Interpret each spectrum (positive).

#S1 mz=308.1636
strong (>30%): 308.163 [C20H22NO2+ (precursor)]
medium (5-30%): 58.066 [C3H8N+] 191.084 [C15H11+] 263.106 [C18H15O2+ (C2H7N lost)]
weak (<5%): 58.063 80.907 229.946 235.052 245.095 [C18H13O+ (C2H9NO lost)]
Composition C20H22NO2+; not identified further. Elutes at 328 s.

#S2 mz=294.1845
strong (>30%): 58.065 [C3H8N+] 294.184 [C20H24NO+ (precursor)]
medium (5-30%): 58.063 205.101 [C16H13+ (C4H11NO lost)] 249.126 [C18H17O+ (C2H7N lost)]
weak (<5%): 72.081
Composition C20H24NO+; not identified further. Elutes at 360 s.

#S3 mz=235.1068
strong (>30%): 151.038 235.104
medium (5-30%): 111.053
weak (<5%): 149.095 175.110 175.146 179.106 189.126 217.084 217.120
No annotation. Elutes at 425 s.

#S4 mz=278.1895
strong (>30%): 233.132 [C18H17+ (C2H7N lost)] 278.189 [C20H24N+ (precursor)]
medium (5-30%): 91.054 [C7H7+] 105.069 [C8H9+] 117.069 [C9H9+] 244.859 272.854
weak (<5%): 90.976 191.085 [C15H11+ (C5H13N lost)] 254.844
Composition C20H24N+; not identified further. Elutes at 836 s.

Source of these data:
MS platform: LTQ Orbitrap Elite
Study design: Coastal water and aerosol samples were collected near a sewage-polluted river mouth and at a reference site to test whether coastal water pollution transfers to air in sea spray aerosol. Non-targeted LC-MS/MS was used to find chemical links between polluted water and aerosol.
Sample: run type: pooled QC
Title: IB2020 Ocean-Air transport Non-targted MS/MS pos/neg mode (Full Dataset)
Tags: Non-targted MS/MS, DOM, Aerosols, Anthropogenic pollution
